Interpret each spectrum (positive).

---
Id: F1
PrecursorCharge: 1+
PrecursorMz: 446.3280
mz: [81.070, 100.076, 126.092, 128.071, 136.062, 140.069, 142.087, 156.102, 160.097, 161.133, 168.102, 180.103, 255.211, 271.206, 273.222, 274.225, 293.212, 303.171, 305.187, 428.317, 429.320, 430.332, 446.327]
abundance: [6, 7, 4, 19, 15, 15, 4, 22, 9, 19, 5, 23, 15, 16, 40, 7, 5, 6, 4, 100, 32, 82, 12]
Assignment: Composition C27H44NO4+; not identified further. Likely class: Steroids and steroid derivatives.
Peak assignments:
  m/z 446.327 C27H44NO4+ (precursor)
  m/z 428.317 C27H42NO3+
  m/z 293.212 C18H29O3+
  m/z 273.222 C19H29O+
  m/z 271.206 C19H27O+
  m/z 255.211 C19H27+
  m/z 180.103 C10H14NO2+
  m/z 168.102 C9H14NO2+
  m/z 161.133 C12H17+
  m/z 160.097 C7H14NO3+
  m/z 156.102 C8H14NO2+
  m/z 142.087 C7H12NO2+
  m/z 128.071 C6H10NO2+
  m/z 126.092 C7H12NO+
  m/z 100.076 C5H10NO+
  m/z 81.070 C6H9+

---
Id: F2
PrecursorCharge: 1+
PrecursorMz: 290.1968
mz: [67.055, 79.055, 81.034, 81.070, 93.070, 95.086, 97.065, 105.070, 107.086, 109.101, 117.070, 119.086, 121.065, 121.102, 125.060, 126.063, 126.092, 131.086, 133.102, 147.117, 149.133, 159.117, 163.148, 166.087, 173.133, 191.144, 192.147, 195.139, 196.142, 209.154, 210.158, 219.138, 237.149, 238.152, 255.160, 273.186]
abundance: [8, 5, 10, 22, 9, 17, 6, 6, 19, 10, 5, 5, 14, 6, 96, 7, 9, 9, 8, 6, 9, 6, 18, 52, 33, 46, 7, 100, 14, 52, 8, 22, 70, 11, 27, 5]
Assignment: Likely formula C14H24O5 ([M+NH4]+, ion C14H28NO5+).
Peak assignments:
  m/z 255.160 C14H23O4+
  m/z 237.149 C14H21O3+
  m/z 219.138 C14H19O2+
  m/z 209.154 C13H21O2+
  m/z 195.139 C12H19O2+
  m/z 191.144 C13H19O+
  m/z 173.133 C13H17+
  m/z 163.148 C12H19+
  m/z 159.117 C12H15+
  m/z 149.133 C11H17+
  m/z 147.117 C11H15+
  m/z 133.102 C10H13+
  m/z 131.086 C10H11+
  m/z 125.060 C7H9O2+
  m/z 121.102 C9H13+
  m/z 121.065 C8H9O+
  m/z 119.086 C9H11+
  m/z 117.070 C9H9+
  m/z 109.101 C8H13+
  m/z 107.086 C8H11+
  m/z 105.070 C8H9+
  m/z 97.065 C6H9O+
  m/z 95.086 C7H11+
  m/z 93.070 C7H9+
  m/z 81.070 C6H9+
  m/z 81.034 C5H5O+
  m/z 79.055 C6H7+
  m/z 67.055 C5H7+

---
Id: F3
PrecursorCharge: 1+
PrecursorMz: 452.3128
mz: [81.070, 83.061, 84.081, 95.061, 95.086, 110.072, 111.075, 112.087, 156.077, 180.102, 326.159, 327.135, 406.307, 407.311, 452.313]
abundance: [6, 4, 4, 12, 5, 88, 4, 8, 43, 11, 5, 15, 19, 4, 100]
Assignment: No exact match. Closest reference: FA 18:2 amide of histidine ([M+H]+ 418.3064), shifted by +34.0055 (+H2O2). Formula C24H41N3O5, [M+H]+. Treat the relationship as a lead only.
Peak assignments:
  m/z 452.313 C24H42N3O5+ (precursor)
  m/z 406.307 C23H40N3O3+
  m/z 156.077 C6H10N3O2+
  m/z 112.087 C5H10N3+
  m/z 110.072 C5H8N3+
  m/z 95.086 C7H11+
  m/z 95.061 C5H7N2+
  m/z 83.061 C4H7N2+
  m/z 81.070 C6H9+

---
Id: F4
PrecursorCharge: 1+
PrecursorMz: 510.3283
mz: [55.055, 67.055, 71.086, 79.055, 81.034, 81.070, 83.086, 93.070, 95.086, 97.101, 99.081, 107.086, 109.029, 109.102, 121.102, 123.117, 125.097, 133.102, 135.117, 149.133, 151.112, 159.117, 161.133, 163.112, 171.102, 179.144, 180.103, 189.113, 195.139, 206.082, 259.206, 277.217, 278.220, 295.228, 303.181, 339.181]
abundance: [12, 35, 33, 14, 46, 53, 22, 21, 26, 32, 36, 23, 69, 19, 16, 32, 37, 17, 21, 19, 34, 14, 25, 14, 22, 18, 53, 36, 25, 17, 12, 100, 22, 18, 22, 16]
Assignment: Composition C24H48NO10+; not identified further.
Peak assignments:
  m/z 303.181 C15H27O6+
  m/z 277.217 C18H29O2+
  m/z 259.206 C18H27O+
  m/z 206.082 C11H12NO3+
  m/z 195.139 C12H19O2+
  m/z 189.113 C9H17O4+
  m/z 180.103 C10H14NO2+
  m/z 179.144 C12H19O+
  m/z 171.102 C9H15O3+
  m/z 163.112 C11H15O+
  m/z 161.133 C12H17+
  m/z 159.117 C12H15+
  m/z 151.112 C10H15O+
  m/z 149.133 C11H17+
  m/z 135.117 C10H15+
  m/z 133.102 C10H13+
  m/z 125.097 C8H13O+
  m/z 123.117 C9H15+
  m/z 121.102 C9H13+
  m/z 109.102 C8H13+
  m/z 109.029 C6H5O2+
  m/z 107.086 C8H11+
  m/z 99.081 C6H11O+
  m/z 97.101 C7H13+
  m/z 95.086 C7H11+
  m/z 93.070 C7H9+
  m/z 83.086 C6H11+
  m/z 81.070 C6H9+
  m/z 81.034 C5H5O+
  m/z 79.055 C6H7+
  m/z 71.086 C5H11+
  m/z 67.055 C5H7+
  m/z 55.055 C4H7+

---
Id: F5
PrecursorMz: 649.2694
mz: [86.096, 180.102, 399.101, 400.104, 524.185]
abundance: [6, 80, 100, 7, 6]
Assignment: Unassigned.

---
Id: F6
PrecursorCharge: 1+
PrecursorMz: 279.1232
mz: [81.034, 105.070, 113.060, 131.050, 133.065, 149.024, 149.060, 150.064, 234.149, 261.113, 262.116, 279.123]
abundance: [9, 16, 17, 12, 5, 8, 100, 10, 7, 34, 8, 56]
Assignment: Composition C15H19O5+; not identified further.
Peak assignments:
  m/z 279.123 C15H19O5+ (precursor)
  m/z 261.113 C15H17O4+
  m/z 149.060 C9H9O2+
  m/z 149.024 C8H5O3+
  m/z 133.065 C9H9O+
  m/z 131.050 C9H7O+
  m/z 113.060 C6H9O2+
  m/z 105.070 C8H9+
  m/z 81.034 C5H5O+

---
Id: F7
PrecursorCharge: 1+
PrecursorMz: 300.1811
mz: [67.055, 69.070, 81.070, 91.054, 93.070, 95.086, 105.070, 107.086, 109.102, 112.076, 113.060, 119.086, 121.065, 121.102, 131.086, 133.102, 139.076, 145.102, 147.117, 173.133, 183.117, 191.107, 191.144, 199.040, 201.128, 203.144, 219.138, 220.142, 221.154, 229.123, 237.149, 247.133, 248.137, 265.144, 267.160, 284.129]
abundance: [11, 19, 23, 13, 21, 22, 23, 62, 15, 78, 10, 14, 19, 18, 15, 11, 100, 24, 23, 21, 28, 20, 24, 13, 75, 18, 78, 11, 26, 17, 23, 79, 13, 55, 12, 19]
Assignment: Composition C15H26NO5+; not identified further.
Peak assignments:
  m/z 265.144 C15H21O4+
  m/z 247.133 C15H19O3+
  m/z 237.149 C14H21O3+
  m/z 229.123 C15H17O2+
  m/z 221.154 C14H21O2+
  m/z 219.138 C14H19O2+
  m/z 203.144 C14H19O+
  m/z 201.128 C14H17O+
  m/z 191.144 C13H19O+
  m/z 191.107 C12H15O2+
  m/z 183.117 C14H15+
  m/z 173.133 C13H17+
  m/z 147.117 C11H15+
  m/z 145.102 C11H13+
  m/z 139.076 C8H11O2+
  m/z 133.102 C10H13+
  m/z 131.086 C10H11+
  m/z 121.102 C9H13+
  m/z 121.065 C8H9O+
  m/z 119.086 C9H11+
  m/z 113.060 C6H9O2+
  m/z 109.102 C8H13+
  m/z 107.086 C8H11+
  m/z 105.070 C8H9+
  m/z 95.086 C7H11+
  m/z 93.070 C7H9+
  m/z 91.054 C7H7+
  m/z 81.070 C6H9+
  m/z 69.070 C5H9+
  m/z 67.055 C5H7+

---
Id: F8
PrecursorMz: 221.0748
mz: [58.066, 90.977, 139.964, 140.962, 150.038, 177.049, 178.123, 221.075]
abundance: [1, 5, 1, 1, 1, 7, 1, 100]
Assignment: Unknown.

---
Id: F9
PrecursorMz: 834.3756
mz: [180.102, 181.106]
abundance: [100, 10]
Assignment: Not annotated.

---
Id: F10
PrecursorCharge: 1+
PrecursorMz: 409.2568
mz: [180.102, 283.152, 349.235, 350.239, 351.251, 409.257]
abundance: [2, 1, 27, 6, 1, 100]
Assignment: Likely formula C21H38O6 ([M+Na]+, ion C21H38NaO6+). Likely class: Fatty Acyls.
Candidates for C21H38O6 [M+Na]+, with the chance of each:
  CCCCCC1OC(C(CCCCCCCC(=O)OC)OC(C)=O)CC1O (11%)
  8-acetyloxy-2,2,14,14-tetramethylpentadecanedioic acid, CC(=O)OC(CCCCCC(C)(C)C(=O)O)CCCCCC(C)(C)C(=O)O (6%)
  none of these (83%)
Peak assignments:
  m/z 409.257 C21H38NaO6+ (precursor)
  m/z 351.251 C19H36NaO4+
  m/z 349.235 C19H34NaO4+
  m/z 283.152 C13H24NaO5+

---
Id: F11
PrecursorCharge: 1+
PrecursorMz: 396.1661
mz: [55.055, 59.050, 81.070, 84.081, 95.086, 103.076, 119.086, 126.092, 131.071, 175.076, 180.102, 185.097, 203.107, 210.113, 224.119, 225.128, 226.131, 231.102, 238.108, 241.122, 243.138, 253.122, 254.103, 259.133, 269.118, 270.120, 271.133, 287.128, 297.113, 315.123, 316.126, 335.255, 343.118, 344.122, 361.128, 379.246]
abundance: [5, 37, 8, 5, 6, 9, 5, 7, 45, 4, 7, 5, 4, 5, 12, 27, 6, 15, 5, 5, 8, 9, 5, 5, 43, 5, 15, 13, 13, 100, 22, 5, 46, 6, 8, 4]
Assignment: Likely formula C19H22O8 ([M+NH4]+, ion C19H26NO8+).
Peak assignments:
  m/z 361.128 C19H21O7+
  m/z 343.118 C19H19O6+
  m/z 315.123 C18H19O5+
  m/z 297.113 C18H17O4+
  m/z 287.128 C17H19O4+
  m/z 271.133 C17H19O3+
  m/z 269.118 C17H17O3+
  m/z 259.133 C16H19O3+
  m/z 254.103 C12H16NO5+
  m/z 253.122 C17H17O2+
  m/z 243.138 C16H19O2+
  m/z 241.122 C16H17O2+
  m/z 238.108 C12H16NO4+
  m/z 231.102 C14H15O3+
  m/z 225.128 C16H17O+
  m/z 224.119 C16H16O+•
  m/z 210.113 C11H16NO3+
  m/z 203.107 C13H15O2+
  m/z 185.097 C13H13O+
  m/z 180.102 C10H14NO2+
  m/z 175.076 C11H11O2+
  m/z 131.071 C6H11O3+
  m/z 119.086 C9H11+
  m/z 103.076 C5H11O2+
  m/z 95.086 C7H11+
  m/z 81.070 C6H9+
  m/z 59.050 C3H7O+
  m/z 55.055 C4H7+

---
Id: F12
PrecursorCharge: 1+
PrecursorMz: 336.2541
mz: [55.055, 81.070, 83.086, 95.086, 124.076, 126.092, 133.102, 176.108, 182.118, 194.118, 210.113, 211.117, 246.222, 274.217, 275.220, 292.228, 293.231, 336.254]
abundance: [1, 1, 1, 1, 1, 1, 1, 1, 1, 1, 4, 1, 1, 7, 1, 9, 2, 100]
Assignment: Composition C20H34NO3+; not identified further.
Peak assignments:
  m/z 336.254 C20H34NO3+ (precursor)
  m/z 292.228 C18H30NO2+
  m/z 274.217 C18H28NO+
  m/z 246.222 C17H28N+
  m/z 210.113 C11H16NO3+
  m/z 194.118 C11H16NO2+
  m/z 182.118 C10H16NO2+
  m/z 176.108 C11H14NO+
  m/z 133.102 C10H13+
  m/z 126.092 C7H12NO+
  m/z 124.076 C7H10NO+
  m/z 95.086 C7H11+
  m/z 83.086 C6H11+
  m/z 81.070 C6H9+
  m/z 55.055 C4H7+

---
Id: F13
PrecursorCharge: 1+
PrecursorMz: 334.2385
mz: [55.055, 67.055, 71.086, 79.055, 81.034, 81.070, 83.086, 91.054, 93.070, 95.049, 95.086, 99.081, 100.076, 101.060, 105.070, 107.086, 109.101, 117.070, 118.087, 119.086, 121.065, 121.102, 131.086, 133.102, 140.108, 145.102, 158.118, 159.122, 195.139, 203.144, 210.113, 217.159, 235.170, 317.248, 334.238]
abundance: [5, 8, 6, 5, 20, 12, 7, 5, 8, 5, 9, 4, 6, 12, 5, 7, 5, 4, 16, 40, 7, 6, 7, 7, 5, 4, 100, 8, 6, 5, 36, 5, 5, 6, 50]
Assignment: Composition C20H32NO3+; not identified further.
Peak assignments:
  m/z 334.238 C20H32NO3+ (precursor)
  m/z 235.170 C15H23O2+
  m/z 217.159 C15H21O+
  m/z 210.113 C11H16NO3+
  m/z 203.144 C14H19O+
  m/z 195.139 C12H19O2+
  m/z 158.118 C8H16NO2+
  m/z 145.102 C11H13+
  m/z 140.108 C8H14NO+
  m/z 133.102 C10H13+
  m/z 131.086 C10H11+
  m/z 121.102 C9H13+
  m/z 121.065 C8H9O+
  m/z 119.086 C9H11+
  m/z 118.087 C5H12NO2+
  m/z 117.070 C9H9+
  m/z 109.101 C8H13+
  m/z 107.086 C8H11+
  m/z 105.070 C8H9+
  m/z 101.060 C5H9O2+
  m/z 100.076 C5H10NO+
  m/z 99.081 C6H11O+
  m/z 95.086 C7H11+
  m/z 95.049 C6H7O+
  m/z 93.070 C7H9+
  m/z 91.054 C7H7+
  m/z 83.086 C6H11+
  m/z 81.070 C6H9+
  m/z 81.034 C5H5O+
  m/z 79.055 C6H7+
  m/z 71.086 C5H11+
  m/z 67.055 C5H7+
  m/z 55.055 C4H7+

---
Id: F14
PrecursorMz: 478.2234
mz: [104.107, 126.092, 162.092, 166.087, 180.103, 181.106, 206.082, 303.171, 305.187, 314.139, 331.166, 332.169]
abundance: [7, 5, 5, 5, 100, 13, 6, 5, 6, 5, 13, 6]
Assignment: Unassigned.

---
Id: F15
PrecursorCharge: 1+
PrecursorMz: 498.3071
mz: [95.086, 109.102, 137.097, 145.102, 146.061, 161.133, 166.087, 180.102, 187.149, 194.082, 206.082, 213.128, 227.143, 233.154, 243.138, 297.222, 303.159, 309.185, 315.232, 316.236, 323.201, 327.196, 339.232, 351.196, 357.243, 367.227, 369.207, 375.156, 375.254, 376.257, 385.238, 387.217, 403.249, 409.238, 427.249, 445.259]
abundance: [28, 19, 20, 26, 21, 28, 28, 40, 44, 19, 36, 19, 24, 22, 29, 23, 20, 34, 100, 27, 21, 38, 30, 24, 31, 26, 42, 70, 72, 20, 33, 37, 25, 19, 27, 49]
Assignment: Composition C26H44NO8+; not identified further.
Peak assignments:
  m/z 445.259 C26H37O6+
  m/z 427.249 C26H35O5+
  m/z 409.238 C26H33O4+
  m/z 403.249 C24H35O5+
  m/z 387.217 C23H31O5+
  m/z 385.238 C24H33O4+
  m/z 375.254 C23H35O4+
  m/z 369.207 C23H29O4+
  m/z 367.227 C24H31O3+
  m/z 357.243 C23H33O3+
  m/z 351.196 C23H27O3+
  m/z 339.232 C23H31O2+
  m/z 315.232 C21H31O2+
  m/z 243.138 C16H19O2+
  m/z 233.154 C15H21O2+
  m/z 227.143 C16H19O+
  m/z 213.128 C15H17O+
  m/z 206.082 C11H12NO3+
  m/z 194.082 C10H12NO3+
  m/z 187.149 C14H19+
  m/z 180.102 C10H14NO2+
  m/z 166.087 C9H12NO2+
  m/z 161.133 C12H17+
  m/z 145.102 C11H13+
  m/z 137.097 C9H13O+
  m/z 109.102 C8H13+
  m/z 95.086 C7H11+

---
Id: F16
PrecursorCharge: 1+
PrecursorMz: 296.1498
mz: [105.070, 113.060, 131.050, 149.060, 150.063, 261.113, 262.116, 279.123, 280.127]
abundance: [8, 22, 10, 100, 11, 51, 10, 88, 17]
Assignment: Composition C15H22NO5+; not identified further.
Peak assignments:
  m/z 279.123 C15H19O5+
  m/z 261.113 C15H17O4+
  m/z 149.060 C9H9O2+
  m/z 131.050 C9H7O+
  m/z 113.060 C6H9O2+
  m/z 105.070 C8H9+

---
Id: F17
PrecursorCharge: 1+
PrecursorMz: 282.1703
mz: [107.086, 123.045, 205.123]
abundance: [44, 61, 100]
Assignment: Composition C15H24NO4+; not identified further.
Peak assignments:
  m/z 205.123 C13H17O2+
  m/z 123.045 C7H7O2+
  m/z 107.086 C8H11+

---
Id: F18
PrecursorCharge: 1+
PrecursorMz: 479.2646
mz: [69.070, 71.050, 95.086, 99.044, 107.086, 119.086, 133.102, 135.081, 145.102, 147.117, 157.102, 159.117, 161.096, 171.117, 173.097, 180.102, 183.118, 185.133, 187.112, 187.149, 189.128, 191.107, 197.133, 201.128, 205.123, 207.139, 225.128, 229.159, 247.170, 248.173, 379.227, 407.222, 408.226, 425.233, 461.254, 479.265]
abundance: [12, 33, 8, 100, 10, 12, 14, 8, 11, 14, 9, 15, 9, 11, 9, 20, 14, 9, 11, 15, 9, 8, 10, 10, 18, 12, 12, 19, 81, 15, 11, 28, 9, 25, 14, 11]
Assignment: Composition C26H39O8+; not identified further.
Peak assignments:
  m/z 479.265 C26H39O8+ (precursor)
  m/z 461.254 C26H37O7+
  m/z 425.233 C26H33O5+
  m/z 407.222 C26H31O4+
  m/z 379.227 C25H31O3+
  m/z 247.170 C16H23O2+
  m/z 229.159 C16H21O+
  m/z 225.128 C16H17O+
  m/z 207.139 C13H19O2+
  m/z 205.123 C13H17O2+
  m/z 201.128 C14H17O+
  m/z 197.133 C15H17+
  m/z 191.107 C12H15O2+
  m/z 189.128 C13H17O+
  m/z 187.149 C14H19+
  m/z 187.112 C13H15O+
  m/z 185.133 C14H17+
  m/z 183.118 C14H15+
  m/z 173.097 C12H13O+
  m/z 171.117 C13H15+
  m/z 161.096 C11H13O+
  m/z 159.117 C12H15+
  m/z 157.102 C12H13+
  m/z 147.117 C11H15+
  m/z 145.102 C11H13+
  m/z 135.081 C9H11O+
  m/z 133.102 C10H13+
  m/z 119.086 C9H11+
  m/z 107.086 C8H11+
  m/z 99.044 C5H7O2+
  m/z 95.086 C7H11+
  m/z 71.050 C4H7O+
  m/z 69.070 C5H9+
